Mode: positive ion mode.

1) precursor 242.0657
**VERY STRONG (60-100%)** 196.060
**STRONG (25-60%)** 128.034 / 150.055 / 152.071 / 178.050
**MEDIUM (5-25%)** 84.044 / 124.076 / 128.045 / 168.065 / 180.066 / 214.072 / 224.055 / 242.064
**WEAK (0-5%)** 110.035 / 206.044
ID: Composition C10H12NO6+; not identified further. Estimated probability 1.00. Retention 4.0 min.
Peak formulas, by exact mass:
- 242.064 C10H12NO6+ precursor
- 224.055 C10H10NO5+ (H2O lost)
- 214.072 C9H12NO5+ (CO lost)
- 206.044 C10H8NO4+ (2 H2O lost)
- 196.060 C9H10NO4+ (CH2O2 lost)
- 180.066 C9H10NO3+ (CH2O3 lost)
- 178.050 C9H8NO3+ (CH2O2 + H2O lost)
- 168.065 C8H10NO3+ (C2H2O3 lost)
- 152.071 C8H10NO2+ (C2H2O4 lost)
- 150.055 C8H8NO2+ (C2H4O4 lost)
- 128.034 C5H6NO3+ (C5H6O3 lost)
- 124.076 C7H10NO+ (C3H2O5 lost)
- 84.044 C4H6NO+ (C6H6O5 lost)

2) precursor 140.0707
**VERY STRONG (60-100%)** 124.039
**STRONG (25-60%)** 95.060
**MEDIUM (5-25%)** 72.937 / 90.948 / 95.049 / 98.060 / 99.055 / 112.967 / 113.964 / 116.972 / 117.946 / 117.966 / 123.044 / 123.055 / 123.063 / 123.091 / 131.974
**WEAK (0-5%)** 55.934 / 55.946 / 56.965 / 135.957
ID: Composition C7H10NO2+; not identified further. Estimated probability 0.92. Retention 4.0 min.
Peak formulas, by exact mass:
- 124.039 C6H6NO2+ (CH4 lost)
- 123.044 C7H7O2+ (NH3 lost)
- 98.060 C5H8NO+ (C2H2O lost)
- 95.049 C6H7O+ (CH3NO lost)

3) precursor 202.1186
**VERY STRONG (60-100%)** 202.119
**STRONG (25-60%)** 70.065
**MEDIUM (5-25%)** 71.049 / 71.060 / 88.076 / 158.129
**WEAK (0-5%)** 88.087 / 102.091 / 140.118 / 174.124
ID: C8H15N3O3, [M+H]+: 2-Oxo-5-(3,3-dimethylguanidine-1-yl)pentanoic acid or an isomer (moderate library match). N(C)(C)C(=N)NCCCC(=O)C(=O)O. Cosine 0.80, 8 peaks. Retention 4.0 min.
Peak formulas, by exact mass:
- 202.119 C8H16N3O3+ precursor
- 174.124 C7H16N3O2+ (CO lost)
- 158.129 C7H16N3O+ (CO2 lost)
- 140.118 C7H14N3+ (CH2O3 lost)
- 88.087 C3H10N3+ (C5H6O3 lost)
- 71.060 C3H7N2+ (C5H9NO3 lost)
- 70.065 C4H8N+ (C4H8N2O3 lost)

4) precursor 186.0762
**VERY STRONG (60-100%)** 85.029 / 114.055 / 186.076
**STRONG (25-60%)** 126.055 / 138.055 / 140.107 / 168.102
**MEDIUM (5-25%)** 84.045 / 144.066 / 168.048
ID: Composition C8H12NO4+; not identified further. Estimated probability 1.00. Retention 4.0 min.
Peak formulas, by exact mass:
- 186.076 C8H12NO4+ precursor
- 144.066 C6H10NO3+ (C2H2O lost)
- 138.055 C7H8NO2+ (CH4O2 lost)
- 126.055 C6H8NO2+ (C2H4O2 lost)
- 114.055 C5H8NO2+ (C3H4O2 lost)
- 85.029 C4H5O2+ (C4H7NO2 lost)
- 84.045 C4H6NO+ (C4H6O3 lost)

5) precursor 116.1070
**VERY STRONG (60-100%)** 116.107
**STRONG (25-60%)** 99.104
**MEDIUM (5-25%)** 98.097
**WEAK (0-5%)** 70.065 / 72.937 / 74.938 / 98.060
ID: Composition C6H14NO+; not identified further. Estimated probability 1.00. Retention 4.0 min.
Peak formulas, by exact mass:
- 116.107 C6H14NO+ precursor
- 98.097 C6H12N+ (H2O lost)
- 70.065 C4H8N+ (C2H6O lost)

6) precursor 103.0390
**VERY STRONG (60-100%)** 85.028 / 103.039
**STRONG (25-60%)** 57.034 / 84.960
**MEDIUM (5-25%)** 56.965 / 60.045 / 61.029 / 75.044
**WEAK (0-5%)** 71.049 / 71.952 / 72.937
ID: Ion C4H7O3+, likely [M+H]+ of C4H6O3; structure open. Estimated probability 0.99. Retention 4.1 min.
Chance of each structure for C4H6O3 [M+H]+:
- Acetoacetic acid, CC(=O)CC(=O)O: 0.09
- O=C1CC(O)CO1: 0.06
- 3,4-dihydroxybut-3-en-2-one, CC(=O)C(O)=CO: 0.05
- none of these: 0.80
Peak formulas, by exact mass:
- 103.039 C4H7O3+ precursor
- 85.028 C4H5O2+ (H2O lost)
- 75.044 C3H7O2+ (CO lost)
- 61.029 C2H5O2+ (C2H2O lost)
- 57.034 C3H5O+ (CH2O2 lost)

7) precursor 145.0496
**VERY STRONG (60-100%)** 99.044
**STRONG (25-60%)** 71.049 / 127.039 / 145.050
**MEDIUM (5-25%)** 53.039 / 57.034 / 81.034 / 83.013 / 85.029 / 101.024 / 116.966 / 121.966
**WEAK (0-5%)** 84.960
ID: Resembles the [M+H-H2O]+ spectrum of Monomethyl glutaric acid (COC(=O)CCCC(=O)O, m/z 129.0546); the precursor differs by +O. 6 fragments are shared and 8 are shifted. That gives C6H9O4+. Treat the relationship as a lead only. Retention 4.1 min.
Peak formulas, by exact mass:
- 145.050 C6H9O4+ precursor
- 127.039 C6H7O3+ (H2O lost)
- 101.024 C4H5O3+ (C2H4O lost)
- 99.044 C5H7O2+ (CH2O2 lost)
- 85.029 C4H5O2+ (C2H4O2 lost)
- 81.034 C5H5O+ (CH2O2 + H2O lost)
- 71.049 C4H7O+ (C2H2O3 lost)
- 57.034 C3H5O+ (C3H4O3 lost)
- 53.039 C4H5+ (C2H4O4 lost)

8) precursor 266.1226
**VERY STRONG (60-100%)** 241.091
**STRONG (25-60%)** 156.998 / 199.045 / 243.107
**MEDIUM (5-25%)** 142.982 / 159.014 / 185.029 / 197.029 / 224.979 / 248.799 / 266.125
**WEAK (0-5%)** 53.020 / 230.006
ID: Not annotated. Retention 4.1 min.

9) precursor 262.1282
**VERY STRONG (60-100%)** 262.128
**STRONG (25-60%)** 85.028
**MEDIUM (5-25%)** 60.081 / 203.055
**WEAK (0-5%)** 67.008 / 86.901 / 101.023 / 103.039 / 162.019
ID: Fragments are those of a acylcarnitine. Mass fits CAR 4:1;O2, C11H19NO6, as [M+H]+. Only the carbons, unsaturation and extra oxygens of the chain are known. Retention 4.1 min.
Peak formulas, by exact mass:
- 262.128 C11H20NO6+ precursor
- 203.055 C8H11O6+ (C3H9N lost)
- 103.039 C4H7O3+ (C7H13NO3 lost)
- 101.023 C4H5O3+ (C7H15NO3 lost)
- 85.028 C4H5O2+ (C7H15NO4 lost)
- 60.081 C3H10N+

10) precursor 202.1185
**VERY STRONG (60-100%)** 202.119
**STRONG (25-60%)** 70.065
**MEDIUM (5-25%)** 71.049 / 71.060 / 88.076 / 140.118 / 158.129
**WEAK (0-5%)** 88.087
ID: Level 3: C8H15N3O3 | [M+H]+ | 2-Oxo-5-(3,3-dimethylguanidine-1-yl)pentanoic acid or isomer | N=C(NCCCC(=O)C(=O)O)N(C)C. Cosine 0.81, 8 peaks. Retention 4.1 min.
Peak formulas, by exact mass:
- 202.119 C8H16N3O3+ precursor
- 158.129 C7H16N3O+ (CO2 lost)
- 140.118 C7H14N3+ (CH2O3 lost)
- 88.087 C3H10N3+ (C5H6O3 lost)
- 71.060 C3H7N2+ (C5H9NO3 lost)
- 70.065 C4H8N+ (C4H8N2O3 lost)

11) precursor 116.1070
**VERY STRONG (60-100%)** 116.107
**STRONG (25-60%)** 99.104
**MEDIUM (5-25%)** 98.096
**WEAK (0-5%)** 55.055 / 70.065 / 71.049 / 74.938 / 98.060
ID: Composition C6H14NO+; not identified further. Estimated probability 1.00. Retention 4.2 min.
Peak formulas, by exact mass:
- 116.107 C6H14NO+ precursor
- 98.096 C6H12N+ (H2O lost)
- 71.049 C4H7O+ (C2H7N lost)
- 70.065 C4H8N+ (C2H6O lost)
- 55.055 C4H7+ (C2H7NO lost)

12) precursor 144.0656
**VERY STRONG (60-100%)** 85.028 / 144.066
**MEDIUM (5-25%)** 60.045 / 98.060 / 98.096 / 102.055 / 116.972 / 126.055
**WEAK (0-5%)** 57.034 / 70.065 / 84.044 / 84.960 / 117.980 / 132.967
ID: Composition C6H10NO3+; not identified further. Estimated probability 0.98. Retention 4.2 min.
Peak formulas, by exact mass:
- 144.066 C6H10NO3+ precursor
- 126.055 C6H8NO2+ (H2O lost)
- 102.055 C4H8NO2+ (C2H2O lost)
- 98.060 C5H8NO+ (CH2O2 lost)
- 85.028 C4H5O2+ (C2H5NO lost)
- 84.044 C4H6NO+ (C2H4O2 lost)
- 70.065 C4H8N+ (C2H2O3 lost)
- 60.045 C2H6NO+ (C4H4O2 lost)
- 57.034 C3H5O+ (C3H5NO2 lost)

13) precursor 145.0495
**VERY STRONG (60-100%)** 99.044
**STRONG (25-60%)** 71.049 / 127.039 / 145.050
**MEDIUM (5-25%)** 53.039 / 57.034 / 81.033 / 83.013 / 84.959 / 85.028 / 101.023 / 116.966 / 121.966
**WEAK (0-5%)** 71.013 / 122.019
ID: Composition C6H9O4+; not identified further. Estimated probability 1.00. Retention 4.2 min.
Peak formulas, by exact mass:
- 145.050 C6H9O4+ precursor
- 127.039 C6H7O3+ (H2O lost)
- 101.023 C4H5O3+ (C2H4O lost)
- 99.044 C5H7O2+ (CH2O2 lost)
- 85.028 C4H5O2+ (C2H4O2 lost)
- 83.013 C4H3O2+ (C2H6O2 lost)
- 81.033 C5H5O+ (CH2O2 + H2O lost)
- 71.049 C4H7O+ (C2H2O3 lost)
- 71.013 C3H3O2+ (C3H6O2 lost)
- 57.034 C3H5O+ (C3H4O3 lost)
- 53.039 C4H5+ (C2H4O4 lost)

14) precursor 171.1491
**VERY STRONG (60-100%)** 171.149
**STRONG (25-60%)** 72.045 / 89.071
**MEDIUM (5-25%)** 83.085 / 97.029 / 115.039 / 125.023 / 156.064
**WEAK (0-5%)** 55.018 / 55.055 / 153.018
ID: Ion C9H19N2O+, likely [M+H]+ of C9H18N2O; structure open. Estimated probability 0.98. Retention 4.2 min.
Chance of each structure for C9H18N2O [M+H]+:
- 3-Cyclohexyl-1,1-dimethylurea, CN(C)C(=O)NC1CCCCC1: 0.13
- none of these: 0.87
Peak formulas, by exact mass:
- 171.149 C9H19N2O+ precursor
- 89.071 C3H9N2O+ (C6H10 lost)
- 83.085 C6H11+ (C3H8N2O lost)
- 72.045 C3H6NO+ (C6H13N lost)
- 55.055 C4H7+ (C5H12N2O lost)
- 55.018 C3H3O+ (C6H16N2 lost)

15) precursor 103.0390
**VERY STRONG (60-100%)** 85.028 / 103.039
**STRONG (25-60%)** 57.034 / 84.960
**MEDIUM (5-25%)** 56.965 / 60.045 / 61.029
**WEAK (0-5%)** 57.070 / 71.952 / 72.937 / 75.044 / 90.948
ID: Ion C4H7O3+, likely [M+H]+ of C4H6O3; structure open. Estimated probability 0.99. Retention 4.2 min.
Chance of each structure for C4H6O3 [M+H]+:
- Acetoacetic acid, CC(=O)CC(=O)O: 0.09
- O=C1CC(O)CO1: 0.06
- 3,4-dihydroxybut-3-en-2-one, CC(=O)C(O)=CO: 0.05
- none of these: 0.80
Peak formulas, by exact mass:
- 103.039 C4H7O3+ precursor
- 85.028 C4H5O2+ (H2O lost)
- 75.044 C3H7O2+ (CO lost)
- 61.029 C2H5O2+ (C2H2O lost)
- 57.034 C3H5O+ (CH2O2 lost)

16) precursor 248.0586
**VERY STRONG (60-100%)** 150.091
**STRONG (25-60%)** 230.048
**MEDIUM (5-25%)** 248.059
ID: Ion C9H14NO5S+, likely [M+H]+ of C9H13NO5S; structure open. Estimated probability 1.00. Retention 4.2 min.
Chance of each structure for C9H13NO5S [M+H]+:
- Phenylephrine 3-O-sulfate, CNCC(O)c1cccc(OS(=O)(=O)O)c1: 0.15
- none of these: 0.85
Peak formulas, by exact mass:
- 248.059 C9H14NO5S+ precursor
- 230.048 C9H12NO4S+ (H2O lost)
- 150.091 C9H12NO+ (H2O4S lost)

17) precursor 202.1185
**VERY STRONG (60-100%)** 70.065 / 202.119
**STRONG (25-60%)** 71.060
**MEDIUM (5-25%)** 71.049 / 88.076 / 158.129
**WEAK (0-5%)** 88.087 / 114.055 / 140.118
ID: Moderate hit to 2-Oxo-5-(3,3-dimethylguanidine-1-yl)pentanoic acid, CN(C)C(=N)NCCCC(=O)C(=O)O; C8H15N3O3 as [M+H]+. The formula is firmer than the structure. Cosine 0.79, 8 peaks. Retention 4.3 min.
Peak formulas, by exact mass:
- 202.119 C8H16N3O3+ precursor
- 158.129 C7H16N3O+ (CO2 lost)
- 140.118 C7H14N3+ (CH2O3 lost)
- 114.055 C5H8NO2+ (C3H8N2O lost)
- 88.087 C3H10N3+ (C5H6O3 lost)
- 71.060 C3H7N2+ (C5H9NO3 lost)
- 70.065 C4H8N+ (C4H8N2O3 lost)

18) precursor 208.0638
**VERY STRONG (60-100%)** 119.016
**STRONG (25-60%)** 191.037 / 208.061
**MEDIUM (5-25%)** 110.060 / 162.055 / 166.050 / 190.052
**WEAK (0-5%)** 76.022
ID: Composition C7H14NO4S+; not identified further. Likely class: Carboxylic acids and derivatives. Estimated probability 1.00. Retention 4.3 min.
Peak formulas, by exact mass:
- 191.037 C7H11O4S+ (NH3 lost)
- 119.016 C4H7O2S+ (C3H7NO2 lost)
- 110.060 C6H8NO+ (CH6O3S lost)
- 76.022 C2H6NS+ (C5H8O4 lost)

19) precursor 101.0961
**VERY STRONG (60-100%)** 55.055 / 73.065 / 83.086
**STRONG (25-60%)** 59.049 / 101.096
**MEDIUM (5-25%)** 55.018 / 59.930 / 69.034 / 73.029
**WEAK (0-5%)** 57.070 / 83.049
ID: Ion C6H13O+, likely [M+H]+ of C6H12O; structure open. Estimated probability 0.79. Retention 4.3 min.
Peak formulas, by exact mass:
- 101.096 C6H13O+ precursor
- 83.086 C6H11+ (H2O lost)
- 73.065 C4H9O+ (C2H4 lost)
- 59.049 C3H7O+ (C3H6 lost)
- 57.070 C4H9+ (C2H4O lost)
- 55.055 C4H7+ (C2H6O lost)

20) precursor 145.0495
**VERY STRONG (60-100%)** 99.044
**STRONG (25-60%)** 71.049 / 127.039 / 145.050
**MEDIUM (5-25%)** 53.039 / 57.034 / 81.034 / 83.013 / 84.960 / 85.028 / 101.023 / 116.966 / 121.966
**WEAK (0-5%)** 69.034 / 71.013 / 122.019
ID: Composition C6H9O4+; not identified further. Estimated probability 1.00. Retention 4.3 min.
Peak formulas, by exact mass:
- 145.050 C6H9O4+ precursor
- 127.039 C6H7O3+ (H2O lost)
- 101.023 C4H5O3+ (C2H4O lost)
- 99.044 C5H7O2+ (CH2O2 lost)
- 85.028 C4H5O2+ (C2H4O2 lost)
- 83.013 C4H3O2+ (C2H6O2 lost)
- 81.034 C5H5O+ (CH2O2 + H2O lost)
- 71.049 C4H7O+ (C2H2O3 lost)
- 71.013 C3H3O2+ (C3H6O2 lost)
- 69.034 C4H5O+ (C2H4O3 lost)
- 57.034 C3H5O+ (C3H4O3 lost)
- 53.039 C4H5+ (C2H4O4 lost)

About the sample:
Source: Homo sapiens
Sample metadata: method: LC-MS/MS positive, data-dependent MS2 setting IE0; material: urine; treatment: nonsmokers
Project: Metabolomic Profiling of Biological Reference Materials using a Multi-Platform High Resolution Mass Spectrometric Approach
Tags: Metabolomics, Biofluid
Repository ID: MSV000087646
